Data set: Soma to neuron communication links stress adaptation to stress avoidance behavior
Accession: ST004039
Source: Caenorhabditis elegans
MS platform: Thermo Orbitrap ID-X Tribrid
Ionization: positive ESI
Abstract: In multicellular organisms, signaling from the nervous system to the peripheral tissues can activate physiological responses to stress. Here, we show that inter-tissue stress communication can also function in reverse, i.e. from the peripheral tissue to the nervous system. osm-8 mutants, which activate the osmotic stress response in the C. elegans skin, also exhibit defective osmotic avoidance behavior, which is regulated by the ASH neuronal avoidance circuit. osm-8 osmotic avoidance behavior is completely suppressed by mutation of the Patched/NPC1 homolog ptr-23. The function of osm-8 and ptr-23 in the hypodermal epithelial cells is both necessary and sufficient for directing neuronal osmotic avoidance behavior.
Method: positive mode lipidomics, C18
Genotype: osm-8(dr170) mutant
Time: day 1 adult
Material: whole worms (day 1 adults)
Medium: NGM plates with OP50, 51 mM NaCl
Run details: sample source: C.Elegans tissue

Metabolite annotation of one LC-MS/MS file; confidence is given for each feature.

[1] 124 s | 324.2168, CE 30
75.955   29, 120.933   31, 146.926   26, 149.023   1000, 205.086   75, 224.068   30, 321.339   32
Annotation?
Composition C18H30NO4+; not identified further. Confidence 0.95.
Fragment ions: m/z 149.023 C8H5O3+

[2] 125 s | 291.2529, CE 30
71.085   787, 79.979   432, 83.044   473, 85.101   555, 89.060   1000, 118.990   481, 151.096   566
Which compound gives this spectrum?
Likely formula C16H34O4 ([M+H]+, ion C16H35O4+). Confidence 0.94.
Ranked candidates for C16H34O4 [M+H]+: 2-[2-(2-decoxyethoxy)ethoxy]ethanol, CCCCCCCCCCOCCOCCOCCO 0.51; 2-[2-[2-(8-methylnonoxy)ethoxy]ethoxy]ethanol, CC(C)CCCCCCCOCCOCCOCCO 0.07; 2-[2-[2-(7-methylnonoxy)ethoxy]ethoxy]ethanol, CCC(C)CCCCCCOCCOCCOCCO 0.03; not listed 0.39
Fragment ions: m/z 151.096 C6H15O4+; m/z 85.101 C6H13+; m/z 71.085 C5H11+

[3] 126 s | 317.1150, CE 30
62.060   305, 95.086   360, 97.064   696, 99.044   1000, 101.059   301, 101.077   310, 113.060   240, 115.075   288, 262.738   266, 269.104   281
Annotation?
Composition C16H22KO4+; not identified further. Another ion of the same compound would help confirm this. Confidence 0.98.
Fragment ions: m/z 115.075 C6H11O2+; m/z 113.060 C6H9O2+; m/z 101.059 C5H9O2+; m/z 99.044 C5H7O2+; m/z 97.064 C6H9O+; m/z 95.086 C7H11+

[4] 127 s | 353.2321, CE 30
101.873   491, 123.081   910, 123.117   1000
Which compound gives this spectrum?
Composition C20H33O5+; not identified further. Confidence 0.95.
Fragment ions: m/z 123.117 C9H15+; m/z 123.081 C8H11O+

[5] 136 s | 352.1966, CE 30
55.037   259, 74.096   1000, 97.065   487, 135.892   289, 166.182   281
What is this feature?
Composition C15H30NO8+; not identified further. Another ion of the same compound would help confirm this. Confidence 0.94.
Fragment ions: m/z 97.065 C6H9O+; m/z 74.096 C4H12N+

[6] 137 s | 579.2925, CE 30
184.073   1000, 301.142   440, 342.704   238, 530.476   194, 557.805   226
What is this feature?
No annotation.

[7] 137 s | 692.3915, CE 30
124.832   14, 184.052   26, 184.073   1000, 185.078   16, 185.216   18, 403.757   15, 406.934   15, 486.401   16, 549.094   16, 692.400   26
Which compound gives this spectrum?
C42H53F3NO4+ fits the precursor and fragments; [M+H]+ of C42H52F3NO4. Structure not assigned.
Fragment ions: m/z 184.073 C9H12O4+•

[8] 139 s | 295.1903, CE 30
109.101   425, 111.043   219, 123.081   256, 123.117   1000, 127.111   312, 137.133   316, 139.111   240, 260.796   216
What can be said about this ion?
Composition C17H27O4+; not identified further. Confidence 0.99.
Fragment ions: m/z 139.111 C9H15O+; m/z 137.133 C10H17+; m/z 127.111 C8H15O+; m/z 123.117 C9H15+; m/z 123.081 C8H11O+; m/z 111.043 C6H7O2+; m/z 109.101 C8H13+

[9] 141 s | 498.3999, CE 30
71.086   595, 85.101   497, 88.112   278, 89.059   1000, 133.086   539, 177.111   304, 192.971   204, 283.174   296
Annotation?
Composition C25H56NO8+; not identified further. Confidence 1.00.
Fragment ions: m/z 283.174 C12H27O7+; m/z 177.111 C8H17O4+; m/z 133.086 C6H13O3+; m/z 89.059 C4H9O2+; m/z 85.101 C6H13+; m/z 71.086 C5H11+

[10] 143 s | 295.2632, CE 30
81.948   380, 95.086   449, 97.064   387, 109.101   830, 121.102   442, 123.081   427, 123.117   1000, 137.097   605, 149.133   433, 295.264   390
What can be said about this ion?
Composition C19H35O2+; not identified further. Confidence 0.92.
Fragment ions: m/z 295.264 precursor; m/z 149.133 C11H17+; m/z 137.097 C9H13O+; m/z 123.117 C9H15+; m/z 123.081 C8H11O+; m/z 121.102 C9H13+; m/z 109.101 C8H13+; m/z 97.064 C6H9O+; m/z 95.086 C7H11+

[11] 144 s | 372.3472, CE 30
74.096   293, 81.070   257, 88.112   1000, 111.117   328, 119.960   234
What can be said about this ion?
Composition C22H46NO3+; not identified further. Confidence 0.98.
Fragment ions: m/z 111.117 C8H15+; m/z 88.112 C5H14N+; m/z 81.070 C6H9+; m/z 74.096 C4H12N+

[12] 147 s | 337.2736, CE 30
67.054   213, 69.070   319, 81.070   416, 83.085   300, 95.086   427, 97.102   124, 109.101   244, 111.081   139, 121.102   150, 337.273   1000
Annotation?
Composition C21H37O3+; not identified further. Possibly formed in the source. Confidence 0.99.
Fragment ions: m/z 337.273 precursor; m/z 121.102 C9H13+; m/z 111.081 C7H11O+; m/z 109.101 C8H13+; m/z 97.102 C7H13+; m/z 95.086 C7H11+; m/z 83.085 C6H11+; m/z 81.070 C6H9+; m/z 69.070 C5H9+; m/z 67.054 C5H7+

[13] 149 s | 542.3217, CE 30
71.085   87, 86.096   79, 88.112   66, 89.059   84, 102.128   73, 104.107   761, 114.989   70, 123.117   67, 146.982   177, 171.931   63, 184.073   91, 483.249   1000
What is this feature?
Likely formula C26H50NO7P ([M+Na]+, ion C26H50NNaO7P+). Confidence 0.96.
Fragment ions: m/z 483.249 C23H41NaO7P+ (loss of C3H9N); m/z 146.982 C2H5NaO4P+; m/z 123.117 C9H15+; m/z 104.107 C5H14NO+; m/z 102.128 C6H16N+; m/z 88.112 C5H14N+; m/z 86.096 C5H12N+; m/z 71.085 C5H11+

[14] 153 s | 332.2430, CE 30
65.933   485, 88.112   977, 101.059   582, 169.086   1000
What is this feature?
Composition C17H34NO5+; not identified further. Confidence 0.91.
Fragment ions: m/z 169.086 C9H13O3+; m/z 101.059 C5H9O2+; m/z 88.112 C5H14N+

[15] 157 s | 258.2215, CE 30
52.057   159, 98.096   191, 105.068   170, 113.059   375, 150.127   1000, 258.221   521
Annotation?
Composition C18H28N+; not identified further. Confidence 0.90.
Fragment ions: m/z 258.221 precursor; m/z 150.127 C10H16N+; m/z 98.096 C6H12N+

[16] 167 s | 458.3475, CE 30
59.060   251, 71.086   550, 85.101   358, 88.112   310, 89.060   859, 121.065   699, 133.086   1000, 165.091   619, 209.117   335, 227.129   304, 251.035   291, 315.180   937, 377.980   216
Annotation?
Composition C25H48NO6+; not identified further. Confidence 1.00.
Fragment ions: m/z 315.180 C16H27O6+; m/z 209.117 C12H17O3+; m/z 165.091 C10H13O2+; m/z 121.065 C8H9O+; m/z 85.101 C6H13+; m/z 71.086 C5H11+

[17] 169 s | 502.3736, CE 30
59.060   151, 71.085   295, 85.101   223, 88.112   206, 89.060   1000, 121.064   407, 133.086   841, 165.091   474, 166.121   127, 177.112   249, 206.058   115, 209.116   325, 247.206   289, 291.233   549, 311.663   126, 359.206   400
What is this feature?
Composition C27H52NO7+; not identified further. Confidence 1.00.
Fragment ions: m/z 359.206 C18H31O7+; m/z 247.206 C17H27O+; m/z 209.116 C12H17O3+; m/z 206.058 C11H10O4+•; m/z 165.091 C10H13O2+; m/z 121.064 C8H9O+; m/z 85.101 C6H13+; m/z 71.085 C5H11+

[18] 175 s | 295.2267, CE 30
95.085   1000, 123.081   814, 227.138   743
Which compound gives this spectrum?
Composition C18H31O3+; not identified further. Confidence 0.90.
Ranked candidates for C18H30O3 [M+H]+: CCCCC(C)CC1(CC)C=C(CC)C(=CC(=O)OC)O1 0.05; CCCCC(CC)CC1(C)C=C(CC)C(=CC(=O)OC)O1 0.04; 2-[3-ethyl-5-(4-ethyl-2-methylheptyl)furan-2-yl]acetic acid, CCCC(CC)CC(C)Cc1cc(CC)c(CC(=O)O)o1 0.03; not listed 0.88
Fragment ions: m/z 123.081 C8H11O+; m/z 95.085 C7H11+

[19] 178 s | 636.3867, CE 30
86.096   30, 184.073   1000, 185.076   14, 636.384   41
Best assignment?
Composition C31H59NO10P+; not identified further. Confidence 0.95.
Fragment ions: m/z 636.384 precursor; m/z 184.073 C5H15NO4P+

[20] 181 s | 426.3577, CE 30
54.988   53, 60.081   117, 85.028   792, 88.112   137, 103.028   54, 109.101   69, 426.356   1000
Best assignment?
Composition C25H48NO4+; not identified further. Confidence 1.00.
Fragment ions: m/z 426.356 precursor; m/z 109.101 C8H13+; m/z 88.112 C5H14N+; m/z 85.028 C4H5O2+; m/z 60.081 C3H10N+

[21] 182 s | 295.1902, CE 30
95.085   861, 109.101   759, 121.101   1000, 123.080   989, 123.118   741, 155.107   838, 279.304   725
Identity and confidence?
Composition C17H27O4+; not identified further. Confidence 0.93.
Fragment ions: m/z 155.107 C9H15O2+; m/z 123.118 C9H15+; m/z 123.080 C8H11O+; m/z 121.101 C9H13+; m/z 109.101 C8H13+; m/z 95.085 C7H11+

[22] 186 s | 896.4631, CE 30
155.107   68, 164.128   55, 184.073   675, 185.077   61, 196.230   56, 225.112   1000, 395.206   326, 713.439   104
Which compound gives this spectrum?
Unassigned.

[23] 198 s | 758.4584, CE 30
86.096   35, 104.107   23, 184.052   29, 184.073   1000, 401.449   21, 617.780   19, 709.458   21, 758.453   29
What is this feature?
No confident match or formula.

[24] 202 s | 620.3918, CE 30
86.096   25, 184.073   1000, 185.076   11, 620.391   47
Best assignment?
Composition C31H59NO9P+; not identified further. Confidence 0.97.
Fragment ions: m/z 620.391 precursor; m/z 184.073 C5H15NO4P+

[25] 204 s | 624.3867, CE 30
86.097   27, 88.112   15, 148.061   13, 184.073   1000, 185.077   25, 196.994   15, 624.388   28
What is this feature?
Composition C30H59NO10P+; not identified further. Confidence 0.99.
Fragment ions: m/z 624.388 precursor; m/z 184.073 C5H15NO4P+
